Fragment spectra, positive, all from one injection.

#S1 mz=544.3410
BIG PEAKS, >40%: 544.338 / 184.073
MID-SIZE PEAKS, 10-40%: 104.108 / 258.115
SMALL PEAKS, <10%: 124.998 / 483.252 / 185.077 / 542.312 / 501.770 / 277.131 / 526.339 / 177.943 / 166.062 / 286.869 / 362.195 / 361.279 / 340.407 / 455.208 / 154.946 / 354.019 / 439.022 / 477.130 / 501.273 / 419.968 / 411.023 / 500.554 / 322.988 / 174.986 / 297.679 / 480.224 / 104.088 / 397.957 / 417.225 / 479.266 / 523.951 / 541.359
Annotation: lysophosphatidylcholine; LPC 20:4; C28H50NO7P; [M+H]+. It comes off at 8.3 min.
Peak assignments: 104.108 = C5H14NO+ | 166.062 = C5H13NO3P+ | 184.073 = C5H15NO4P+ | 544.338 = C28H51NO7P+ precursor

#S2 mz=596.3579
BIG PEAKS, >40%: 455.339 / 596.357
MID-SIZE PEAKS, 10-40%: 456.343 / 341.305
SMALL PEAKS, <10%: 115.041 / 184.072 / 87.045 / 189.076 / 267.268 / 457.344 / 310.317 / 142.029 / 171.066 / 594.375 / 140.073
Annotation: Composition C28H55NO10P+; not identified further. It comes off at 9.4 min.
Peak assignments: 87.045 = C4H7O2+ | 184.072 = C5H15NO4P+ | 189.076 = C8H13O5+ | 267.268 = C18H35O+ | 341.305 = C21H41O3+ | 596.357 = C28H55NO10P+ precursor

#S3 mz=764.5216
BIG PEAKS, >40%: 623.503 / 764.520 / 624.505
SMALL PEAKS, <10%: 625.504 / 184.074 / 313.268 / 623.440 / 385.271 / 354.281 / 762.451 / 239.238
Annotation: Composition C43H75NO8P+; not identified further. Likely class: Glycerophospholipids. It comes off at 7.8 min.
Peak assignments: 184.074 = C12H10NO+ | 623.503 = C41H67O4+ loss of C2H8NO4P | 764.520 = C43H75NO8P+ precursor

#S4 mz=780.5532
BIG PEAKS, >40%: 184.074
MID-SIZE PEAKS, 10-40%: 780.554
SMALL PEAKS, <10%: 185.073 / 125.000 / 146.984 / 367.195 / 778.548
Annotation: Ion C44H79NO8P+, likely [M+H]+ of C44H78NO8P; structure open. Likely class: Glycerophospholipids. It comes off at 9.1 min.

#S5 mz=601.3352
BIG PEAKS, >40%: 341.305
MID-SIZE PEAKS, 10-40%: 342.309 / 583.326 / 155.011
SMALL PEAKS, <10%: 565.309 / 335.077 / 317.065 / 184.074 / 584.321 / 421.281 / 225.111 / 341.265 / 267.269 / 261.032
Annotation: [M+H]+ of LPI 18:0, C27H53O12P. It comes off at 9.3 min.
Peak assignments: 155.011 = C3H8O5P+ | 341.305 = C21H41O3+ | 565.309 = C27H50O10P+ loss of 2 H2O | 583.326 = C27H52O11P+ loss of H2O

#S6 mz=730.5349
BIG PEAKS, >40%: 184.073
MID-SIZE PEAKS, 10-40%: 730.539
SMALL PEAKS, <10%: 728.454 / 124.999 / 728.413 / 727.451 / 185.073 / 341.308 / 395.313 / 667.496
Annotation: [M+H]+ of PC 32:2, C40H76NO8P (rule-based lipid annotation). Sum composition; the individual chains are not resolved. It comes off at 9.1 min.
Peak assignments: 124.999 = C2H6O4P+ | 184.073 = C5H15NO4P+ | 730.539 = C40H77NO8P+ precursor

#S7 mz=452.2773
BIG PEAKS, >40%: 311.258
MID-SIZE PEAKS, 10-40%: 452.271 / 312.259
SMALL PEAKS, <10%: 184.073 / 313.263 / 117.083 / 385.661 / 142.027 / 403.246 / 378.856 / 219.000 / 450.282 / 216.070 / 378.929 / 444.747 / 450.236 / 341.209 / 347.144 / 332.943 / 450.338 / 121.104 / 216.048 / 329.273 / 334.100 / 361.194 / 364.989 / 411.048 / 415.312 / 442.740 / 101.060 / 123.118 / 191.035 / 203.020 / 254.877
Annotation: Composition C21H43NO7P+; not identified further. It comes off at 7.8 min.
Peak assignments: 184.073 = C5H15NO4P+ | 311.258 = C19H35O3+ loss of C2H8NO4P | 452.271 = C21H43NO7P+ precursor

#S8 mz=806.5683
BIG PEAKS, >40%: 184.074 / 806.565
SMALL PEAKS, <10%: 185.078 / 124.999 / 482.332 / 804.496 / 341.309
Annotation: Level 3: PC 38:6 | C46H80NO8P | [M+H]+. It comes off at 9.2 min.
Peak assignments: 124.999 = C2H6O4P+ | 184.074 = C12H10NO+ | 806.565 = C46H81NO8P+ precursor

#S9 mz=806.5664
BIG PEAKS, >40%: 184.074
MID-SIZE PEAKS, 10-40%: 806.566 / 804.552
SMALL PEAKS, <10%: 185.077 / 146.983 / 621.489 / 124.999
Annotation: Ion C46H81NO8P+, likely [M+H]+ of C46H80NO8P; structure open. Likely class: Glycerophospholipids. It comes off at 9.9 min.
Peak assignments: 146.983 = C4H4O4P+ | 806.566 = C46H81NO8P+ precursor

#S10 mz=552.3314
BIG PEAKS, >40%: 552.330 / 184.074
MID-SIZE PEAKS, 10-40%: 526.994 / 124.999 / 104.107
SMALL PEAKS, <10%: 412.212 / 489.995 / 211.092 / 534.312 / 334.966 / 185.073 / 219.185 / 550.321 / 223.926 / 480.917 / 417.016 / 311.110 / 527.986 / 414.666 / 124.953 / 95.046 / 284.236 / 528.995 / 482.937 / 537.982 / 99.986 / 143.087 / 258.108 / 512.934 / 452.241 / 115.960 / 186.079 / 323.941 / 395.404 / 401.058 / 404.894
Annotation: Composition C26H51NO9P+; not identified further. It comes off at 6.3 min.
Peak assignments: 104.107 = C5H14NO+ | 124.999 = C2H6O4P+ | 184.074 = C12H10NO+ | 258.108 = C8H21NO6P+ | 284.236 = C20H30N+ | 552.330 = C26H51NO9P+ precursor

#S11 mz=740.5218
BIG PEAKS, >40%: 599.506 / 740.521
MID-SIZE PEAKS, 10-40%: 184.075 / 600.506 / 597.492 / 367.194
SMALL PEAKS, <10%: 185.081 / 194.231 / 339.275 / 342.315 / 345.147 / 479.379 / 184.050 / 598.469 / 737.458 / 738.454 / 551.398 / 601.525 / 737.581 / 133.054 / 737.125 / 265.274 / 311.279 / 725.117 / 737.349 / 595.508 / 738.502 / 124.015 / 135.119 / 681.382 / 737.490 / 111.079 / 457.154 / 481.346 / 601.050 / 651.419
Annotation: Composition C41H75NO8P+; not identified further. It comes off at 9.8 min.
Peak assignments: 111.079 = C7H11O+ | 124.015 = C2H7NO3P+ | 184.075 = C12H10NO+ | 342.315 = C24H40N+ | 481.346 = C28H50O4P+ | 599.506 = C39H67O4+ loss of C2H8NO4P | 600.506 = C35H71NO4P+ loss of C6H4O4 | 740.521 = C41H75NO8P+ precursor

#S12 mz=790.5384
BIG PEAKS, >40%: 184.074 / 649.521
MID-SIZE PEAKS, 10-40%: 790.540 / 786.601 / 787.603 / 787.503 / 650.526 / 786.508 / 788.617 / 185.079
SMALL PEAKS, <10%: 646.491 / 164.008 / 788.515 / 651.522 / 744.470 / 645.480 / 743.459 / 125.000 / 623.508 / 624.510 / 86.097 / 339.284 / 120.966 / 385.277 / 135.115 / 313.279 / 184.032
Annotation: Composition C45H77NO8P+; not identified further. Likely class: Glycerophospholipids. It comes off at 9.5 min.
Peak assignments: 125.000 = C2H6O4P+ | 649.521 = C43H69O4+ loss of C2H8NO4P | 790.540 = C45H77NO8P+ precursor

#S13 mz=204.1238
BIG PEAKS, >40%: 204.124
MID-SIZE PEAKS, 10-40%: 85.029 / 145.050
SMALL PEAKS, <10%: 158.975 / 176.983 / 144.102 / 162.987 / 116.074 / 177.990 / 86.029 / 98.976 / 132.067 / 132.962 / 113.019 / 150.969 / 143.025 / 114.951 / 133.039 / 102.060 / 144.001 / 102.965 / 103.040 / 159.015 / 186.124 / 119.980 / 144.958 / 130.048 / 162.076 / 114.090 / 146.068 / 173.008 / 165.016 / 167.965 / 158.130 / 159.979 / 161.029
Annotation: Composition C9H18NO4+; not identified further. Likely class: Fatty Acyls. It comes off at 0.3 min.
Peak assignments: 85.029 = C4H5O2+ loss of C5H13NO2 | 144.102 = C7H14NO2+ loss of C2H4O2 | 145.050 = C6H9O4+ loss of C3H9N | 204.124 = C9H18NO4+ precursor

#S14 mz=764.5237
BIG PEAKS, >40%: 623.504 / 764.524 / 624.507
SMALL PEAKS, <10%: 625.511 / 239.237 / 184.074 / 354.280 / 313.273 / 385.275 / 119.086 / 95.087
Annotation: Composition C43H75NO8P+; not identified further. It comes off at 8.2 min.
Peak assignments: 184.074 = C12H10NO+ | 239.237 = C16H31O+ | 313.273 = C19H37O3+ | 354.280 = C24H36NO+ | 385.275 = C25H37O3+ | 623.504 = C41H67O4+ loss of C2H8NO4P | 764.524 = C43H75NO8P+ precursor

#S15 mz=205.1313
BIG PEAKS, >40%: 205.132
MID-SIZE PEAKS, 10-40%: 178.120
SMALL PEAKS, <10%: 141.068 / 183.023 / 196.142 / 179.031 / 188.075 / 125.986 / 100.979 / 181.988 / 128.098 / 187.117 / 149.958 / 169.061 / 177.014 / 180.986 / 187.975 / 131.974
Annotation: Ion C10H18N2NaO+, likely [M+Na]+ of C10H18N2O; structure open. This ion alone may not settle the call. It comes off at 4.9 min.
Peak assignments: 178.120 = C9H17NNaO+ loss of HCN | 205.132 = C10H18N2NaO+ precursor

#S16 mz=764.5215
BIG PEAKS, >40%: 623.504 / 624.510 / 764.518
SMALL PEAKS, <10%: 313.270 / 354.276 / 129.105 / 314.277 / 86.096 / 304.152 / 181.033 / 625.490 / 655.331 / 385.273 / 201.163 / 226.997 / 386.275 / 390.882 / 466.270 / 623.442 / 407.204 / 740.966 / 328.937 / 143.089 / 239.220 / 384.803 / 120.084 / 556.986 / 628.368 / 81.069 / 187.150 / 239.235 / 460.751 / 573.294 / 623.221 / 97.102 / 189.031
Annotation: PE 38:6, C43H74NO8P, [M+H]+; phosphatidylethanolamine by its class-specific fragments. It comes off at 7.3 min.
Peak assignments: 201.163 = C15H21+ | 466.270 = C25H41NO5P+ | 623.442 = C36H64O6P+ loss of C7H11NO2 | 623.504 = C41H67O4+ loss of C2H8NO4P | 624.510 = C37H71NO4P+ loss of C6H4O4 | 764.518 = C43H75NO8P+ precursor

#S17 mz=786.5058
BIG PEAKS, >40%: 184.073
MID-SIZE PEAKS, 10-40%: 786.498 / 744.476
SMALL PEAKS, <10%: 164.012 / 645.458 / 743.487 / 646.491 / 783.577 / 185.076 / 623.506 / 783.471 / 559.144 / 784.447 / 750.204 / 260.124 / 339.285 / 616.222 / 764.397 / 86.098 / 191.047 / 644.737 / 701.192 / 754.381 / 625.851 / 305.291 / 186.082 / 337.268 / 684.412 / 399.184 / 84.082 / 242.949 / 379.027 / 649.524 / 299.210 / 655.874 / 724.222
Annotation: Composition C43H74NNaO8P+; not identified further. Likely class: Glycerophospholipids. This ion alone may not settle the call. It comes off at 8.0 min.
Peak assignments: 337.268 = C19H38NaO3+ | 339.285 = C19H40NaO3+ | 786.498 = C43H74NNaO8P+ precursor

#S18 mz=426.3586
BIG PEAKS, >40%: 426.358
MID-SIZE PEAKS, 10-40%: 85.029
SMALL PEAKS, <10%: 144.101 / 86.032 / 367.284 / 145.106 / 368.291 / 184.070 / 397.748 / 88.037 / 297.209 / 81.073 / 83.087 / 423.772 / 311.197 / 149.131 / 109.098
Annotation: [M+H]+ of CAR 18:1, C25H47NO4 (rule-based lipid annotation). It comes off at 9.0 min.
Peak assignments: 85.029 = C4H5O2+ | 144.101 = C7H14NO2+ | 367.284 = C22H39O4+ loss of C3H9N | 426.358 = C25H48NO4+ precursor

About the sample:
Source: Mus musculus
Instrument: Bruker impact HD (Q-TOF)
Study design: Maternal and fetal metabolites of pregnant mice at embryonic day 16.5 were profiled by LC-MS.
Time: embryonic day 16.5
Dataset: Maternal and fetal metabolites GF/SPF E16.5 (mouse)
Tags: Fetomaternal, Germ-Free, Pregnancy, Microbiome
